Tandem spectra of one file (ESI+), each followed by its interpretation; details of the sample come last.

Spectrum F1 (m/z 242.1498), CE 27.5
mz[84.0564] = 100 <C3H6N3+> | mz[183.1015] = 3 | mz[242.1502] = 78 <C11H20N3O3+ precursor>
Interpretation: Likely formula C11H19N3O3 ([M+H]+, ion C11H20N3O3+). (p = 0.91).
Structure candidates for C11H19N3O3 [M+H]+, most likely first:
CC(=CCCC(C(=O)O)C1CNC(=N)N1)CO, p=0.43
not listed, p=0.57

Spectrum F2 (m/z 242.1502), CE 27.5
mz[84.0564] = 100 <C3H6N3+> | mz[85.0642] = 6 <C5H9O+> | mz[95.0861] = 9 <C7H11+> |
mz[110.0717] = 7 <C5H8N3+> | mz[178.1340] = 8 <C10H16N3+ (CH2O2 + H2O lost)> | mz[224.1395] = 92 <C11H18N3O2+ (H2O lost)> |
mz[242.1501] = 13 <C11H20N3O3+ precursor>
Interpretation: Likely formula C11H19N3O3 ([M+H]+, ion C11H20N3O3+). (p = 0.96).
Structure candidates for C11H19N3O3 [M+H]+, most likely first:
CC(=CCCC(C(=O)O)C1CNC(=N)N1)CO, p=0.43
not listed, p=0.57

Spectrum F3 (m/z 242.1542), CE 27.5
mz[59.0501] = 8 <C3H7O+> | mz[97.0653] = 3 <C6H9O+> | mz[144.0810] = 28 <C10H10N+ (C6H10O lost)> |
mz[146.0967] = 2 <C10H12N+ (C6H8O lost)> | mz[157.0886] = 4 | mz[158.0966] = 9 <C11H12N+ (C5H8O lost)> |
mz[159.1046] = 4 | mz[167.0732] = 3 | mz[168.0809] = 4 <C12H10N+ (C4H10O lost)> |
mz[169.0886] = 7 <C12H11N+•> | mz[170.0966] = 12 <C12H12N+ (C4H8O lost)> | mz[172.1122] = 9 <C12H14N+ (C4H6O lost)> |
mz[181.0884] = 3 | mz[182.0966] = 13 <C13H12N+ (C3H8O lost)> | mz[183.1043] = 26 <C13H13N+•> |
mz[184.1123] = 38 <C13H14N+ (C3H6O lost)> | mz[194.0966] = 2 <C14H12N+ (C2H8O lost)> | mz[195.1042] = 7 <C14H13N+•> |
mz[196.1123] = 10 <C14H14N+ (C2H6O lost)> | mz[209.1199] = 5 <C15H15N+•> | mz[211.1352] = 2 |
mz[212.1435] = 5 <C15H18N+ (CH2O lost)> | mz[224.1433] = 8 <C16H18N+ (H2O lost)> | mz[242.1539] = 100 <C16H20NO+ precursor>
Interpretation: Ion formula C16H20NO+; adduct and structure open. (p = 0.99).

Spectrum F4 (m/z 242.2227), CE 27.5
mz[70.0659] = 4 <C4H8N+> | mz[72.0817] = 5 <C4H10N+> | mz[86.0972] = 4 <C5H12N+> |
mz[100.0762] = 50 <C5H10NO+> | mz[114.0916] = 4 <C6H12NO+> | mz[123.0442] = 8 |
mz[126.1279] = 100 <C8H16N+> | mz[154.1226] = 9 <C9H16NO+ (C4H12N2 lost)> | mz[157.1335] = 9 |
mz[171.1493] = 9 <C9H19N2O+ (C4H9N lost)> | mz[225.1961] = 12 <C13H25N2O+ (NH3 lost)> | mz[242.2226] = 63 <C13H28N3O+ precursor>
Interpretation: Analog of N1-Acetylspermidine (CC(=O)NCCCNCCCCN); mass difference +54.0470, +C4H6. Formula C13H27N3O, [M+H]+. The link is tentative. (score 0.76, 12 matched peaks).

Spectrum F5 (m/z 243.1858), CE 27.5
mz[69.0708] = 8 <C5H9+> | mz[130.0654] = 6 <C9H8N+> | mz[144.0809] = 8 <C10H10N+ (C6H13N lost)> |
mz[156.0809] = 13 <C11H10N+ (C5H13N lost)> | mz[169.0888] = 10 <C12H11N+•> | mz[170.0965] = 15 <C12H12N+ (C4H11N lost)> |
mz[183.1044] = 6 | mz[197.1201] = 5 | mz[200.1435] = 6 <C14H18N+ (C2H5N lost)> |
mz[212.1435] = 100 <C15H18N+ (CH5N lost)> | mz[243.1868] = 5 <C16H23N2+ precursor>
Interpretation: Likely formula C16H22N2 ([M+H]+, ion C16H23N2+). Class: Indoles and derivatives. (p = 0.99).
Structure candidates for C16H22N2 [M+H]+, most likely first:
C=CC(C)(C)c1[nH]c2ccccc2c1CCNC, p=0.31
C=CC(C)(C)C12CCN(C)C1Nc1ccccc12, p=0.16
CC(C)=CCC12CCN(C)C1Nc1ccccc12, p=0.09
CNCCc1c[nH]c2cccc(CC=C(C)C)c12 (in silico), p=0.05
not listed, p=0.39

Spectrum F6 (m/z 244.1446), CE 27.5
mz[72.0816] = 4 <C4H10N+> | mz[97.0766] = 4 | mz[103.0549] = 5 <C8H7+> |
mz[114.1030] = 100 <C5H12N3+> | mz[115.0867] = 3 | mz[131.0494] = 46 <C9H7O+> |
mz[201.1389] = 96 <C13H17N2+ (HNCO lost)> | mz[202.1237] = 5 <C13H16NO+ (CH2N2 lost)> | mz[244.1445] = 58 <C14H18N3O+ precursor>
Interpretation: Tentative composition C14H18N3O+. (p = 0.80).

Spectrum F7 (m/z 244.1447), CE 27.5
mz[72.0815] = 4 | mz[97.0765] = 4 | mz[103.0546] = 5 <C8H7+> |
mz[114.1030] = 100 <C5H12N3+> | mz[115.0869] = 4 <C5H11N2O+> | mz[131.0493] = 50 <C9H7O+> |
mz[201.1387] = 100 <C13H17N2+ (HNCO lost)> | mz[202.1229] = 5 <C13H16NO+ (CH2N2 lost)> | mz[244.1443] = 57 <C14H18N3O+ precursor>
Interpretation: Tentative composition C14H18N3O+. (p = 0.80).

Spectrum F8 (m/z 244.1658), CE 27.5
mz[55.0552] = 13 <C4H7+> | mz[60.0566] = 78 | mz[72.0565] = 8 |
mz[79.0549] = 6 <C6H7+> | mz[80.0500] = 3 <C5H6N+> | mz[81.0708] = 6 <C6H9+> |
mz[83.0499] = 24 <C5H7O+> | mz[84.0564] = 20 <C3H6N3+> | mz[84.0814] = 4 <C5H10N+> |
mz[91.0551] = 3 <C7H7+> | mz[93.0705] = 10 <C7H9+> | mz[95.0496] = 4 <C6H7O+> |
mz[101.0601] = 4 <C5H9O2+> | mz[114.0918] = 11 <C6H12NO+> | mz[121.1013] = 4 <C9H13+> |
mz[125.0950] = 28 | mz[126.1029] = 8 <C6H12N3+> | mz[131.0857] = 9 <C10H11+> |
mz[131.1178] = 5 <C6H15N2O+> | mz[148.1117] = 4 <C10H14N+ (CH8N2O3 lost)> | mz[166.1225] = 4 <C10H16NO+ (CH6N2O2 lost)> |
mz[208.1449] = 14 <C11H18N3O+ (2 H2O lost)> | mz[226.1183] = 4 | mz[226.1550] = 69 <C11H20N3O2+ (H2O lost)> |
mz[227.1754] = 4 | mz[244.1655] = 100 <C11H22N3O3+ precursor>
Interpretation: Tentative composition C11H22N3O3+. (p = 0.63).
Structure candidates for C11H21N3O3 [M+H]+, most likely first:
CC(C)(O)CCCC(C(=O)O)C1CNC(=N)N1, p=0.29
not listed, p=0.71

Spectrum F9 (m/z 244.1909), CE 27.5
mz[55.0552] = 5 <C4H7+> | mz[57.0707] = 4 <C4H9+> | mz[67.0552] = 5 <C5H7+> |
mz[69.0707] = 6 <C5H9+> | mz[79.0549] = 4 | mz[81.0707] = 15 <C6H9+> |
mz[83.0862] = 16 <C6H11+> | mz[93.0704] = 4 | mz[95.0862] = 17 <C7H11+> |
mz[97.0653] = 4 | mz[97.1017] = 11 <C7H13+> | mz[107.0861] = 10 <C8H11+> |
mz[111.0809] = 4 <C7H11O+> | mz[121.1015] = 10 <C9H13+> | mz[125.0962] = 3 |
mz[163.1481] = 19 <C12H19+ (CH7NO3 lost)> | mz[173.1336] = 6 <C13H17+ (H9NO3 lost)> | mz[180.1748] = 30 <C12H22N+ (CH2O2 + H2O lost)> |
mz[181.1590] = 7 <C12H21O+ (CH5NO2 lost)> | mz[198.1851] = 6 <C12H24NO+ (CH2O2 lost)> | mz[208.1697] = 4 <C13H22NO+ (2 H2O lost)> |
mz[226.1802] = 100 <C13H24NO2+ (H2O lost)>
Interpretation: Likely formula C13H25NO3 ([M+H]+, ion C13H26NO3+). Class: Fatty Acyls. (p = 0.99).
Structure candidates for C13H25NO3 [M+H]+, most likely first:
13-amino-13-oxotridecanoic acid, NC(=O)CCCCCCCCCCCC(=O)O (in silico), p=0.21
not listed, p=0.79

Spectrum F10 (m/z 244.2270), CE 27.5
mz[57.0709] = 15 <C4H9+> | mz[62.0610] = 100 <C2H8NO+> | mz[71.0863] = 10 <C5H11+> |
mz[85.1020] = 6 | mz[95.0860] = 7 <C7H11+> | mz[109.1014] = 5 <C8H13+> |
mz[179.9776] = 8 | mz[226.2162] = 6 <C14H28NO+ (H2O lost)> | mz[227.2003] = 17 <C14H27O2+ (NH3 lost)> |
mz[244.2275] = 19 <C14H30NO2+ precursor>
Interpretation: Neutral formula C14H29NO2 ([M+H]+); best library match N-lauroylethanolamine, SMILES CCCCCCCCCCCC(=O)NCCO. Shorthand NAE 12:0. Chain isomers are possible. Class: Organic nitrogen compounds > Organonitrogen compounds. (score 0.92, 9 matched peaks).

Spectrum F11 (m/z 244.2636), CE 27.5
mz[57.0708] = 4 <C4H9+> | mz[58.0661] = 9 <C3H8N+> | mz[71.0863] = 2 <C5H11+> |
mz[72.0817] = 2 <C4H10N+> | mz[76.0765] = 8 <C3H10NO+> | mz[85.1017] = 1 <C6H13+> |
mz[179.9781] = 1 | mz[226.2530] = 3 <C15H32N+ (H2O lost)> | mz[244.2635] = 100 <C15H34NO+ precursor>
Interpretation: Likely formula C15H33NO ([M+H]+, ion C15H34NO+). Class: Organonitrogen compounds. (p = 0.94).
Structure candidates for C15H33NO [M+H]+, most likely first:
2-[dodecyl(methyl)amino]ethanol, CCCCCCCCCCCCN(C)CCO, p=0.17
not listed, p=0.83

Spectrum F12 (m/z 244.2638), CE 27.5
mz[57.0707] = 3 <C4H9+> | mz[58.0661] = 8 <C3H8N+> | mz[71.0863] = 2 <C5H11+> |
mz[72.0816] = 2 <C4H10N+> | mz[76.0765] = 8 <C3H10NO+> | mz[85.1019] = 1 <C6H13+> |
mz[179.9779] = 1 | mz[226.2533] = 3 <C15H32N+ (H2O lost)> | mz[244.2635] = 100 <C15H34NO+ precursor>
Interpretation: Likely formula C15H33NO ([M+H]+, ion C15H34NO+). Class: Organonitrogen compounds. (p = 0.94).
Structure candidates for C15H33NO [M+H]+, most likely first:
2-[dodecyl(methyl)amino]ethanol, CCCCCCCCCCCCN(C)CCO, p=0.17
not listed, p=0.83

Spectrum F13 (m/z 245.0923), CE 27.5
mz[86.0972] = 9 | mz[95.0861] = 3 | mz[130.0654] = 6 <C9H8N+> |
mz[132.0810] = 29 <C9H10N+> | mz[142.0650] = 3 | mz[156.0814] = 5 <C11H10N+ (C2H3NO3 lost)> |
mz[157.0762] = 3 | mz[158.0840] = 4 | mz[159.0918] = 100 <C10H11N2+ (C3H2O3 lost)> |
mz[160.0756] = 7 <C10H10NO+ (C3H3NO2 lost)> | mz[168.0801] = 5 <C12H10N+ (CH3NO3 lost)> | mz[170.0964] = 13 <C12H12N+ (CHNO3 lost)> |
mz[184.0760] = 16 <C12H10NO+ (CH3NO2 lost)> | mz[185.0711] = 43 <C11H9N2O+ (C2H4O2 lost)> | mz[199.0861] = 3 |
mz[200.0706] = 7 <C12H10NO2+ (CH3NO lost)> | mz[201.1018] = 12 <C12H13N2O+ (CO2 lost)> | mz[216.1021] = 19 |
mz[227.0815] = 40 <C13H11N2O2+ (H2O lost)> | mz[228.1019] = 16 | mz[245.0924] = 22 <C13H13N2O3+ precursor>
Interpretation: Ion formula C13H13N2O3+; adduct and structure open. (p = 1.00).
Structure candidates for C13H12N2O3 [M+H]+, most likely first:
O=C(O)CC(=O)NC=Cc1c[nH]c2ccccc12 (in silico), p=0.10
4-(1H-indol-3-yl)-2-oxopyrrolidine-3-carboxylic acid, O=C(O)C1C(=O)NCC1c1c[nH]c2ccccc12, p=0.08
not listed, p=0.82

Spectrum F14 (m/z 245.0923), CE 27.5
mz[132.0809] = 26 <C9H10N+> | mz[156.0809] = 5 <C11H10N+ (C2H3NO3 lost)> | mz[157.0763] = 4 <C10H9N2+ (C3H4O3 lost)> |
mz[158.0840] = 4 | mz[159.0917] = 100 <C10H11N2+ (C3H2O3 lost)> | mz[160.0758] = 7 <C10H10NO+ (C3H3NO2 lost)> |
mz[184.0758] = 16 <C12H10NO+ (CH3NO2 lost)> | mz[185.0710] = 40 <C11H9N2O+ (C2H4O2 lost)> | mz[200.0711] = 7 <C12H10NO2+ (CH3NO lost)> |
mz[201.1022] = 12 <C12H13N2O+ (CO2 lost)> | mz[227.0814] = 35 <C13H11N2O2+ (H2O lost)> | mz[245.0919] = 22 <C13H13N2O3+ precursor>
Interpretation: Ion formula C13H13N2O3+; adduct and structure open. (p = 1.00).
Structure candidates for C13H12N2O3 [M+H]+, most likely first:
O=C(O)CC(=O)NC=Cc1c[nH]c2ccccc12 (in silico), p=0.10
4-(1H-indol-3-yl)-2-oxopyrrolidine-3-carboxylic acid, O=C(O)C1C(=O)NCC1c1c[nH]c2ccccc12, p=0.08
not listed, p=0.82

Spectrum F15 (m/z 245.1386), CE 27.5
mz[55.0551] = 31 <C4H7+> | mz[57.0344] = 17 <C3H5O+> | mz[67.0549] = 9 <C5H7+> |
mz[69.0706] = 10 <C5H9+> | mz[81.0709] = 7 <C6H9+> | mz[83.0502] = 8 <C5H7O+> |
mz[83.0862] = 36 <C6H11+> | mz[97.1018] = 100 <C7H13+> | mz[107.0862] = 14 <C8H11+> |
mz[116.9517] = 11 | mz[119.8580] = 7 | mz[125.0963] = 71 <C8H13O+> |
mz[189.1125] = 41 <C9H17O4+ (C3H4O lost)> | mz[245.1391] = 64 <C12H21O5+ precursor>
Interpretation: Ion formula C12H21O5+; adduct and structure open. (p = 1.00).

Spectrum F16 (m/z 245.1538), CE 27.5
mz[79.0551] = 33 <C6H7+> | mz[81.0707] = 38 <C6H9+> | mz[83.0500] = 51 <C5H7O+> |
mz[91.0549] = 11 <C7H7+> | mz[93.0704] = 18 <C7H9+> | mz[95.0498] = 27 <C6H7O+> |
mz[95.0861] = 13 <C7H11+> | mz[105.0704] = 29 <C8H9+> | mz[107.0862] = 28 <C8H11+> |
mz[109.0652] = 29 <C7H9O+> | mz[111.0446] = 31 <C6H7O2+> | mz[119.0857] = 24 <C9H11+> |
mz[121.0650] = 14 <C8H9O+> | mz[121.1015] = 27 <C9H13+> | mz[123.0807] = 11 <C8H11O+> |
mz[133.1015] = 36 <C10H13+> | mz[135.0805] = 19 <C9H11O+> | mz[137.0962] = 33 <C9H13O+> |
mz[143.0858] = 21 <C11H11+> | mz[145.1013] = 18 <C11H13+> | mz[147.0805] = 17 <C10H11O+ (C6H10O lost)> |
mz[149.0963] = 42 <C10H13O+ (C6H8O lost)> | mz[157.1008] = 25 <C12H13+ (C4H8O2 lost)> | mz[161.0963] = 69 <C11H13O+ (C5H8O lost)> |
mz[175.1119] = 10 <C12H15O+ (C4H6O lost)> | mz[185.1329] = 12 <C14H17+ (C2H4O2 lost)> | mz[201.1270] = 17 <C14H17O+ (C2H4O lost)> |
mz[245.1537] = 100 <C16H21O2+ precursor>
Interpretation: Ion formula C16H21O2+; adduct and structure open. (p = 1.00).

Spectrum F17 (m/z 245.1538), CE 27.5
mz[79.0550] = 29 <C6H7+> | mz[81.0707] = 42 <C6H9+> | mz[83.0500] = 61 <C5H7O+> |
mz[91.0548] = 8 <C7H7+> | mz[93.0706] = 17 <C7H9+> | mz[95.0498] = 24 <C6H7O+> |
mz[95.0862] = 10 <C7H11+> | mz[105.0701] = 35 <C8H9+> | mz[107.0494] = 8 <C7H7O+> |
mz[107.0860] = 23 <C8H11+> | mz[109.0652] = 34 <C7H9O+> | mz[111.0443] = 34 <C6H7O2+> |
mz[116.9520] = 9 | mz[119.0861] = 29 <C9H11+> | mz[121.0654] = 14 <C8H9O+> |
mz[121.1015] = 37 <C9H13+> | mz[133.1015] = 38 <C10H13+> | mz[135.0806] = 18 <C9H11O+> |
mz[137.0962] = 26 <C9H13O+> | mz[143.0857] = 22 <C11H11+> | mz[145.1012] = 16 <C11H13+> |
mz[147.0807] = 19 <C10H11O+ (C6H10O lost)> | mz[149.0964] = 40 <C10H13O+ (C6H8O lost)> | mz[157.1012] = 21 <C12H13+ (C4H8O2 lost)> |
mz[161.0963] = 68 <C11H13O+ (C5H8O lost)> | mz[171.1166] = 9 <C13H15+ (C3H6O2 lost)> | mz[201.1284] = 20 <C14H17O+ (C2H4O lost)> |
mz[245.1527] = 100 <C16H21O2+ precursor>
Interpretation: Ion formula C16H21O2+; adduct and structure open. (p = 1.00).

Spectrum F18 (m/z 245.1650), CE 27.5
mz[58.0661] = 4 <C3H8N+> | mz[70.0660] = 15 <C4H8N+> | mz[72.0816] = 4 <C4H10N+> |
mz[84.0561] = 1 | mz[84.0815] = 3 <C5H10N+> | mz[94.0658] = 1 <C6H8N+> |
mz[96.0814] = 22 <C6H10N+> | mz[112.0511] = 3 | mz[113.0351] = 8 |
mz[113.0545] = 1 | mz[120.0815] = 4 <C8H10N+> | mz[124.0757] = 1 <C7H10NO+> |
mz[128.0709] = 3 | mz[132.0810] = 2 <C9H10N+> | mz[141.0484] = 1 |
mz[142.0520] = 1 | mz[144.0811] = 2 <C10H10N+> | mz[146.0965] = 1 <C10H12N+ (C5H9NO lost)> |
mz[158.0963] = 3 <C11H12N+ (C4H9NO lost)> | mz[174.1279] = 22 <C12H16N+ (C3H5NO lost)> | mz[184.1129] = 1 <C13H14N+ (C2H7NO lost)> |
mz[186.1280] = 7 <C13H16N+ (C2H5NO lost)> | mz[188.1077] = 3 <C12H14NO+ (C3H7N lost)> | mz[199.1084] = 1 |
mz[212.1310] = 3 <C14H16N2+•> | mz[217.1704] = 3 <C14H21N2+ (CO lost)> | mz[227.1552] = 9 <C15H19N2+ (H2O lost)> |
mz[245.1653] = 100 <C15H21N2O+ precursor>
Interpretation: Likely formula C15H20N2O ([M+H]+, ion C15H21N2O+). (p = 0.96).
Structure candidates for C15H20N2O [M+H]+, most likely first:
CN1CCC2Cc3[nH]c4c(c3C(=O)C2C1)CCC4, p=0.12
not listed, p=0.88

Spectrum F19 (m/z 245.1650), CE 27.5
mz[58.0662] = 5 <C3H8N+> | mz[70.0660] = 13 <C4H8N+> | mz[84.0562] = 2 |
mz[84.0814] = 2 <C5H10N+> | mz[94.0656] = 2 <C6H8N+> | mz[96.0813] = 23 <C6H10N+> |
mz[110.0968] = 1 <C7H12N+> | mz[118.0654] = 1 | mz[120.0811] = 4 <C8H10N+> |
mz[124.0473] = 1 | mz[124.0759] = 1 | mz[132.0807] = 2 <C9H10N+> |
mz[139.0390] = 1 | mz[144.0807] = 2 <C10H10N+> | mz[146.0963] = 1 |
mz[158.0965] = 3 <C11H12N+ (C4H9NO lost)> | mz[160.1124] = 2 <C11H14N+ (C4H7NO lost)> | mz[174.1278] = 21 <C12H16N+ (C3H5NO lost)> |
mz[184.1121] = 2 <C13H14N+ (C2H7NO lost)> | mz[186.1278] = 6 <C13H16N+ (C2H5NO lost)> | mz[188.1070] = 5 <C12H14NO+ (C3H7N lost)> |
mz[196.1124] = 1 <C14H14N+ (CH7NO lost)> | mz[202.1227] = 1 <C13H16NO+ (C2H5N lost)> | mz[212.1306] = 3 <C14H16N2+•> |
mz[217.1700] = 4 <C14H21N2+ (CO lost)> | mz[227.1546] = 8 <C15H19N2+ (H2O lost)> | mz[239.9995] = 1 |
mz[245.1649] = 100 <C15H21N2O+ precursor>
Interpretation: Likely formula C15H20N2O ([M+H]+, ion C15H21N2O+). (p = 0.98).
Structure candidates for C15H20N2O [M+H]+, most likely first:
CN1CCC2Cc3[nH]c4c(c3C(=O)C2C1)CCC4, p=0.12
not listed, p=0.88

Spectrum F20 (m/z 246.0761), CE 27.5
mz[129.0702] = 28 <C10H9+> | mz[130.0654] = 6 <C9H8N+> | mz[154.0650] = 23 |
mz[155.0729] = 8 | mz[156.0809] = 100 <C11H10N+ (C2H2O4 lost)> | mz[158.0602] = 7 |
mz[166.0647] = 7 | mz[172.0754] = 10 | mz[174.0551] = 6 <C10H8NO2+ (C3H4O2 lost)> |
mz[182.0599] = 13 | mz[183.0678] = 5 | mz[184.0759] = 74 <C12H10NO+ (CH2O3 lost)> |
mz[200.0708] = 85 <C12H10NO2+ (CH2O2 lost)> | mz[210.0552] = 34 | mz[228.0657] = 63 <C13H10NO3+ (H2O lost)> |
mz[246.0760] = 32 <C13H12NO4+ precursor>
Interpretation: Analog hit: 2,3-Quinolinedicarboxylic acid | O=C(O)c1cc2ccccc2nc1C(=O)O | [M+H]+ | delta +28.0313 | +C2H4. Formula C13H11NO4, [M+H]+. Treat the relationship as a lead only. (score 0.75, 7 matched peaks).

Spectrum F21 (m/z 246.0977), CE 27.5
mz[72.0817] = 5 <C4H10N+> | mz[80.0503] = 6 <C5H6N+> | mz[81.0341] = 3 |
mz[84.0452] = 19 <C4H6NO+> | mz[84.0815] = 3 | mz[85.0654] = 8 <C5H9O+> |
mz[86.0971] = 21 <C5H12N+> | mz[87.0560] = 5 | mz[96.0450] = 5 <C5H6NO+> |
mz[98.0607] = 21 <C5H8NO+> | mz[108.0449] = 30 <C6H6NO+> | mz[109.0291] = 10 <C6H5O2+> |
mz[126.0552] = 100 <C6H8NO2+> | mz[132.1022] = 10 <C6H14NO2+> | mz[138.0550] = 28 <C7H8NO2+> |
mz[143.1178] = 6 | mz[144.0654] = 4 | mz[168.0656] = 30 <C8H10NO3+ (C2H6O3 lost)> |
mz[186.0765] = 4 | mz[228.0867] = 4 <C10H14NO5+ (H2O lost)> | mz[246.0971] = 4 <C10H16NO6+ precursor>
Interpretation: Ion formula C10H16NO6+; adduct and structure open. Class: Organooxygen compounds. (p = 1.00).

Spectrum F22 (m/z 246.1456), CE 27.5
mz[67.0551] = 14 <C5H7+> | mz[69.0708] = 44 <C5H9+> | mz[71.0500] = 17 <C4H7O+> |
mz[72.0816] = 12 <C4H10N+> | mz[84.0450] = 11 <C4H6NO+> | mz[84.0814] = 10 <C5H10N+> |
mz[85.0406] = 12 <C3H5N2O+> | mz[86.0972] = 60 <C5H12N+> | mz[87.0560] = 60 <C3H7N2O+> |
mz[88.0399] = 11 <C3H6NO2+> | mz[98.0243] = 30 <C4H4NO2+> | mz[104.0711] = 11 <C4H10NO2+> |
mz[110.0241] = 31 <C5H4NO2+> | mz[113.1077] = 12 <C6H13N2+> | mz[115.0869] = 10 <C5H11N2O+> |
mz[124.0395] = 17 <C6H6NO2+> | mz[132.1019] = 22 <C6H14NO2+> | mz[134.0449] = 23 <C4H8NO4+> |
mz[141.1024] = 100 <C7H13N2O+> | mz[154.1226] = 18 <C9H16NO+ (CH4N2O3 lost)> | mz[155.1177] = 14 <C8H15N2O+ (C2H5NO3 lost)> |
mz[166.0864] = 100 <C9H12NO2+ (CH8N2O2 lost)> | mz[183.1130] = 14 <C9H15N2O2+ (CH5NO2 lost)> | mz[187.1078] = 54 <C8H15N2O3+ (C2H5NO lost)> |
mz[200.1263] = 74 | mz[200.1424] = 9 | mz[212.0918] = 85 |
mz[229.1181] = 49 <C10H17N2O4+ (NH3 lost)>
Interpretation: Likely formula C10H19N3O4 ([M+H]+, ion C10H20N3O4+). Class: Carboxylic acids and derivatives. (p = 0.96).
Structure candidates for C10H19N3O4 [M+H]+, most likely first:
Asparaginyl-Isoleucine, CCC(C)C(NC(=O)C(N)CC(N)=O)C(=O)O, p=0.18
Asn-Leu, CC(C)CC(NC(=O)C(N)CC(N)=O)C(=O)O, p=0.04
not listed, p=0.78

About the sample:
Species named by the depositors: Selaginella moellendorffii
MS platform: Q Exactive
Data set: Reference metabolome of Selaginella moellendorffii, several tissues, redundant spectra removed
